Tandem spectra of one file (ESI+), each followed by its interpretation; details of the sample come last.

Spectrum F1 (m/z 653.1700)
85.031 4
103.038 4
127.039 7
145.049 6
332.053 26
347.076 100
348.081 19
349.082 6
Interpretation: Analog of Spinacetin 3-gentiobioside (COc1cc(-c2oc3cc(O)c(OC)c(O)c3c(=O)c2OC2OC(COC3OC(CO)C(O)C(O)C3O)C(O)C(O)C2O)ccc1O); mass difference -18.0106, -H2O. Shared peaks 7, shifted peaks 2. Ion formula C29H33O17+. The formula is firmer than the structure. It comes off at 174 s.
Annotated peaks: 347.076 = C17H15O8+ | 145.049 = C6H9O4+ | 127.039 = C6H7O3+

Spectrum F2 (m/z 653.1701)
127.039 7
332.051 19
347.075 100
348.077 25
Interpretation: The ion is C29H33O17+. (p = 1.00). It comes off at 175 s.
Annotated peaks: 347.075 = C17H15O8+ | 127.039 = C6H7O3+

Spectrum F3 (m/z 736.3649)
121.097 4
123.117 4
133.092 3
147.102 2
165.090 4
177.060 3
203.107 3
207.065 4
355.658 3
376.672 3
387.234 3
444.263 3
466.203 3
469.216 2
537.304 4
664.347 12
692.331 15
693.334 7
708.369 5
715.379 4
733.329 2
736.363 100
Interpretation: C35H51N7NaO9+; most likely C35H51N7O9 as [M+Na]+. No structure assigned. Likely class: Carboxylic acids and derivatives. Another ion of the same compound would help confirm this. (p = 0.92). It comes off at 215 s.
Annotated peaks: 736.363 = C35H51N7NaO9+ precursor | 708.369 = C34H51N7NaO8+ | 203.107 = C13H15O2+ | 165.090 = C10H13O2+ | 147.102 = C7H15O3+ | 123.117 = C9H15+

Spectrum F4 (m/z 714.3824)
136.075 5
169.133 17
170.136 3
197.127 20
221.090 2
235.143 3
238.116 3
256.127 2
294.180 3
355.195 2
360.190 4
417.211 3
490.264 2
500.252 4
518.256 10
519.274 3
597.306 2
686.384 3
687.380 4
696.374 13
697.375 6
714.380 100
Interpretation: C35H52N7O9+; most likely C35H51N7O9 as [M+H]+. No structure assigned. (p = 0.97). It comes off at 216 s.
Ranked candidates for C35H51N7O9 [M+H]+: CC(C)C1NC(=O)C2CCCN2C(=O)C(C(C)C)NC(=O)C2CCCN2C(=O)C(C(C)O)NC(=O)CNC(=O)C(Cc2ccc(O)cc2)NC1=O (in silico) 21% | not listed 79%
Annotated peaks: 714.380 = C35H52N7O9+ precursor | 696.374 = C35H50N7O8+ | 686.384 = C34H52N7O8+ | 500.252 = C25H34N5O6+ | 294.180 = C15H24N3O3+ | 235.143 = C13H19N2O2+ | 221.090 = C11H13N2O3+ | 197.127 = C10H17N2O2+ | 169.133 = C9H17N2O+ | 136.075 = C8H10NO+

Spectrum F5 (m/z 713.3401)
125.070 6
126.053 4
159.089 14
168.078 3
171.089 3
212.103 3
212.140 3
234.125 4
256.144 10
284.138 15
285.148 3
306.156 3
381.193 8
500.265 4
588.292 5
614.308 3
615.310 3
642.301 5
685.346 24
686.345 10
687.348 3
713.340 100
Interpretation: C37H45N8O7+; most likely C37H44N8O7 as [M+H]+. No structure assigned. Likely class: Carboxylic acids and derivatives. (p = 0.96). It comes off at 234 s.
Ranked candidates for C37H44N8O7 [M+H]+: CC1NC(=O)CNC(=O)CNC(=O)C(Cc2ccccc2)NC(=O)C(Cc2c[nH]c3ccccc23)NC(=O)C2CCCN2C(=O)C2CCCN2C1=O (in silico) 21% | not listed 79%
Annotated peaks: 713.340 = C37H45N8O7+ precursor | 685.346 = C36H45N8O6+ | 642.301 = C34H40N7O6+ | 614.308 = C33H40N7O5+ | 285.148 = C18H21O3+ | 284.138 = C16H18N3O2+ | 256.144 = C15H18N3O+ | 212.103 = C9H14N3O3+ | 125.070 = C6H9N2O+

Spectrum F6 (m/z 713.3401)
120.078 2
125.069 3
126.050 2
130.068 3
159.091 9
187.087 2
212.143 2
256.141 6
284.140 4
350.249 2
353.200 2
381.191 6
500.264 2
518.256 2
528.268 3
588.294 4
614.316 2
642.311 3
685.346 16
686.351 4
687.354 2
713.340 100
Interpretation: C37H45N8O7+; most likely C37H44N8O7 as [M+H]+. No structure assigned. Likely class: Carboxylic acids and derivatives. (p = 0.94). It comes off at 236 s.
Ranked candidates for C37H44N8O7 [M+H]+: CC1NC(=O)CNC(=O)CNC(=O)C(Cc2ccccc2)NC(=O)C(Cc2c[nH]c3ccccc23)NC(=O)C2CCCN2C(=O)C2CCCN2C1=O (in silico) 21% | not listed 79%
Annotated peaks: 713.340 = C37H45N8O7+ precursor | 685.346 = C36H45N8O6+ | 212.143 = C15H18N+ | 187.087 = C11H11N2O+ | 159.091 = C10H11N2+

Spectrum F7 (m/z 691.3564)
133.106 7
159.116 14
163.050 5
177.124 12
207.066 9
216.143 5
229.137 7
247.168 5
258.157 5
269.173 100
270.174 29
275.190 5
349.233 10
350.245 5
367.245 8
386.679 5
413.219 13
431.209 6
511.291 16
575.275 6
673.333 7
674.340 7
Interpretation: C39H44FN8O3+ fits the precursor and fragments; [M+H]+ of C39H43FN8O3. Structure not assigned. It comes off at 257 s.
Annotated peaks: 673.333 = C39H42FN8O2+ | 275.190 = C17H24FN2+ | 229.137 = C16H18F+

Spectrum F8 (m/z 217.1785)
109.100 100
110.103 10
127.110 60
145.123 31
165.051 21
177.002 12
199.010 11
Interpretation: C12H25O3+; most likely C12H24O3 as [M+H]+. No structure assigned. Likely class: Fatty Acyls. (p = 0.97). It comes off at 258 s.
Annotated peaks: 145.123 = C8H17O2+ | 127.110 = C8H15O+ | 109.100 = C8H13+

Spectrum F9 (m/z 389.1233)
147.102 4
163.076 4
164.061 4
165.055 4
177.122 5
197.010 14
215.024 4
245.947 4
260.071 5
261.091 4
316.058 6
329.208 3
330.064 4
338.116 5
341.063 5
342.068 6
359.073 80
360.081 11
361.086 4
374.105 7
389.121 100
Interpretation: 5-Demethylnobiletin, COc1ccc(-c2cc(=O)c3c(O)c(OC)c(OC)c(OC)c3o2)cc1OC or a close isomer (C20H20O8, [M+H]+). (p = 0.91). It comes off at 262 s.
Ranked candidates for C20H20O8 [M+H]+: 5-Demethylnobiletin, COc1ccc(-c2cc(=O)c3c(O)c(OC)c(OC)c(OC)c3o2)cc1OC 23% | UNII-8YB4C23QVN, COc1ccc(-c2cc(=O)c3c(OC)c(OC)c(O)c(OC)c3o2)cc1OC 7% | not listed 70%
Annotated peaks: 389.121 = C20H21O8+ precursor | 359.073 = C18H15O8+ | 341.063 = C18H13O7+ | 261.091 = C18H13O2+ | 165.055 = C9H9O3+ | 163.076 = C10H11O2+

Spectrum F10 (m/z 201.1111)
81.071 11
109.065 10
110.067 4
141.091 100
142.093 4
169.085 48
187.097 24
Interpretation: C10H17O4+; most likely C10H16O4 as [M+H]+. No structure assigned. (p = 0.98). It comes off at 272 s.
Ranked candidates for C10H16O4 [M+H]+: dimethyl cyclohexanedicarboxylate, COC(=O)C1CCC(C(=O)OC)CC1 21% | dimethyl cyclohexane-1,1-dicarboxylate, COC(=O)C1(C(=O)OC)CCCCC1 8% | dimethyl (1R,2R)-cyclohexane-1,2-dicarboxylate, COC(=O)C1CCCCC1C(=O)OC 4% | dimethyl 3-methylcyclopentane-1,1-dicarboxylate, COC(=O)C1(C(=O)OC)CCC(C)C1 4% | not listed 63%
Annotated peaks: 187.097 = C9H15O4+ | 169.085 = C9H13O3+ | 141.091 = C8H13O2+ | 109.065 = C7H9O+ | 81.071 = C6H9+

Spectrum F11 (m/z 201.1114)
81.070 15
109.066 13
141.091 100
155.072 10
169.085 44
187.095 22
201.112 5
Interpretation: C10H17O4+; most likely C10H16O4 as [M+H]+. No structure assigned. (p = 0.96). It comes off at 273 s.
Ranked candidates for C10H16O4 [M+H]+: dimethyl cyclohexanedicarboxylate, COC(=O)C1CCC(C(=O)OC)CC1 21% | dimethyl cyclohexane-1,1-dicarboxylate, COC(=O)C1(C(=O)OC)CCCCC1 8% | dimethyl (1R,2R)-cyclohexane-1,2-dicarboxylate, COC(=O)C1CCCCC1C(=O)OC 4% | dimethyl 3-methylcyclopentane-1,1-dicarboxylate, COC(=O)C1(C(=O)OC)CCC(C)C1 4% | not listed 63%
Annotated peaks: 201.112 = C10H17O4+ precursor | 187.095 = C9H15O4+ | 169.085 = C9H13O3+ | 141.091 = C8H13O2+ | 109.066 = C7H9O+ | 81.070 = C6H9+

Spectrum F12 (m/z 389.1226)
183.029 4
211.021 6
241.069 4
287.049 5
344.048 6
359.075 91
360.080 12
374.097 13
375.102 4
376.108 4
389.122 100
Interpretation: C20H21O8+; most likely C20H20O8 as [M+H]+. No structure assigned. Likely class: Flavonoids. (p = 0.95). It comes off at 274 s.
Annotated peaks: 389.122 = C20H21O8+ precursor | 359.075 = C18H15O8+ | 241.069 = C11H13O6+ | 183.029 = C8H7O5+

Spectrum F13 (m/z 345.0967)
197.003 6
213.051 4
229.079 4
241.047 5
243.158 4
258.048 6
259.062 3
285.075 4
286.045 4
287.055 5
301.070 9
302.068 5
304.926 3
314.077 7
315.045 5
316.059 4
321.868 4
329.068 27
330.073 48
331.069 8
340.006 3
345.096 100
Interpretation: C18H17O7+; most likely C18H16O7 as [M+H]+. No structure assigned. Likely class: Flavonoids. (p = 0.91). It comes off at 306 s.
Ranked candidates for C18H16O7 [M+H]+: Cirsilineol, COc1cc(-c2cc(=O)c3c(O)c(OC)c(OC)cc3o2)ccc1O 10% | not listed 90%
Annotated peaks: 345.096 = C18H17O7+ precursor | 329.068 = C17H13O7+ | 301.070 = C16H13O6+ | 287.055 = C15H11O6+ | 285.075 = C16H13O5+ | 241.047 = C14H9O4+

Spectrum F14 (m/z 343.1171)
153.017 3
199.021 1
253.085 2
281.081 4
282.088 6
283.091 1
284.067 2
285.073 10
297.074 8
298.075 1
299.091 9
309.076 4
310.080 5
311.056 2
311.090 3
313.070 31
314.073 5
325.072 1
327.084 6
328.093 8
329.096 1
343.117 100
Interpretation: [M+H]+, C19H18O6, COc1ccc(-c2cc(=O)c3c(OC)c(OC)c(OC)cc3o2)cc1, Scutellarein tetramethyl ether [level 2] Regioisomers cannot be ruled out by MS2. It comes off at 316 s.
Annotated peaks: 343.117 = C19H19O6+ precursor | 327.084 = C18H15O6+ | 313.070 = C17H13O6+ | 311.090 = C18H15O5+ | 309.076 = C18H13O5+ | 299.091 = C17H15O5+ | 297.074 = C17H13O5+ | 285.073 = C16H13O5+ | 281.081 = C17H13O4+ | 253.085 = C16H13O3+ | 199.021 = C8H7O6+ | 153.017 = C7H5O4+

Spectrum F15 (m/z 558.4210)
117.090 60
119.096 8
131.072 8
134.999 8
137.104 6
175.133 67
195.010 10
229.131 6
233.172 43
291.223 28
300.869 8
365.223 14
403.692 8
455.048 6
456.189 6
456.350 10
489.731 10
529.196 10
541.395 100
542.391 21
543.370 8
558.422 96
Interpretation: The ion is C27H60NO10+. Another ion of the same compound would help confirm this. (p = 0.92). It comes off at 320 s.
Annotated peaks: 558.422 = C27H60NO10+ precursor | 542.391 = C26H56NO10+ | 541.395 = C27H57O10+ | 233.172 = C12H25O4+ | 175.133 = C9H19O3+ | 117.090 = C6H13O2+

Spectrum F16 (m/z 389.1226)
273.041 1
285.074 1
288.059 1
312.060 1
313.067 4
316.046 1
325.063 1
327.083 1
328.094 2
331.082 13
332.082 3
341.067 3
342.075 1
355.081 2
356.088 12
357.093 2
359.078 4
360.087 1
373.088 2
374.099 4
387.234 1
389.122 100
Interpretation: Formula C20H20O8, ion [M+H]+. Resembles Artemetin (COc1ccc(-c2oc3cc(OC)c(OC)c(O)c3c(=O)c2OC)cc1OC) but not peak for peak; possibly an isomer. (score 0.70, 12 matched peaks). It comes off at 322 s.
Annotated peaks: 389.122 = C20H21O8+ precursor | 373.088 = C19H17O8+ | 355.081 = C19H15O7+ | 341.067 = C18H13O7+ | 331.082 = C17H15O7+ | 327.083 = C18H15O6+ | 313.067 = C17H13O6+ | 285.074 = C16H13O5+

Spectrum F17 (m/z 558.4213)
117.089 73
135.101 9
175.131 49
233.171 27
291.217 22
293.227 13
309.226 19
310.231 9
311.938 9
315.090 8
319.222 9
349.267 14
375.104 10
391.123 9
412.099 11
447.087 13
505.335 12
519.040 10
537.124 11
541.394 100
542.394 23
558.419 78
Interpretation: The ion is C27H60NO10+. Another ion of the same compound would help confirm this. (p = 0.93). It comes off at 322 s.
Annotated peaks: 558.419 = C27H60NO10+ precursor | 541.394 = C27H57O10+ | 309.226 = C15H33O6+ | 293.227 = C22H29+ | 291.217 = C15H31O5+ | 175.131 = C9H19O3+ | 135.101 = C6H15O3+ | 117.089 = C6H13O2+

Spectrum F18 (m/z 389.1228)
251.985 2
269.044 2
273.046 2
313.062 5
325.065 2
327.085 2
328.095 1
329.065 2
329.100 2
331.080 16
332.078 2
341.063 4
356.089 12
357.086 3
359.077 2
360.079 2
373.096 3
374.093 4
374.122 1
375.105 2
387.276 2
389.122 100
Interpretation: C20H21O8+; most likely C20H20O8 as [M+H]+. No structure assigned. Likely class: Flavonoids. (p = 0.95). It comes off at 323 s.
Ranked candidates for C20H20O8 [M+H]+: Artemetin, COc1ccc(-c2oc3cc(OC)c(OC)c(O)c3c(=O)c2OC)cc1OC 26% | 5-Demethylnobiletin, COc1ccc(-c2cc(=O)c3c(O)c(OC)c(OC)c(OC)c3o2)cc1OC 5% | Umuhengerin, COc1cc(-c2cc(=O)c3c(O)c(OC)c(OC)cc3o2)cc(OC)c1OC 5% | COc1ccc(-c2oc3c(OC)c(OC)cc(OC)c3c(=O)c2O)cc1OC 4% | COc1cc2oc(-c3cc(OC)c(OC)c(OC)c3)cc(=O)c2c(OC)c1O 4% | not listed 56%
Annotated peaks: 389.122 = C20H21O8+ precursor | 375.105 = C19H19O8+ | 359.077 = C18H15O8+ | 341.063 = C18H13O7+ | 331.080 = C17H15O7+ | 329.100 = C18H17O6+ | 329.065 = C17H13O7+ | 327.085 = C18H15O6+ | 269.044 = C15H9O5+

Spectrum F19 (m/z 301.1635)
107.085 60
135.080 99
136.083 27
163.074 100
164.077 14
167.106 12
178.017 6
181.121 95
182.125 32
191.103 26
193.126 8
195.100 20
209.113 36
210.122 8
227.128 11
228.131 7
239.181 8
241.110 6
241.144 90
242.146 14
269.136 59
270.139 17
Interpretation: C15H25O6+; most likely C15H24O6 as [M+H]+. No structure assigned. (p = 0.96). It comes off at 339 s.
Annotated peaks: 269.136 = C14H21O5+ | 241.144 = C13H21O4+ | 227.128 = C12H19O4+ | 195.100 = C11H15O3+ | 181.121 = C11H17O2+ | 167.106 = C10H15O2+ | 163.074 = C10H11O2+ | 135.080 = C9H11O+ | 107.085 = C8H11+

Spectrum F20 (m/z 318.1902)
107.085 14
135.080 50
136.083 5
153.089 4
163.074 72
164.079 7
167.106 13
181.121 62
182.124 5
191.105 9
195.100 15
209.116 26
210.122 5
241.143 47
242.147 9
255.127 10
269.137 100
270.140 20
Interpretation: C15H28NO6+; most likely C15H24O6 as [M+NH4]+. No structure assigned. (p = 0.96). It comes off at 339 s.
Annotated peaks: 269.137 = C14H21O5+ | 241.143 = C13H21O4+ | 209.116 = C12H17O3+ | 191.105 = C12H15O2+ | 181.121 = C11H17O2+ | 167.106 = C10H15O2+ | 163.074 = C10H11O2+ | 135.080 = C9H11O+ | 107.085 = C8H11+

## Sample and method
Species: Citrus sinensis
Mass spectrometer: maXis 4G
Run details: extract: ethanol (100%); material: leaf
Study: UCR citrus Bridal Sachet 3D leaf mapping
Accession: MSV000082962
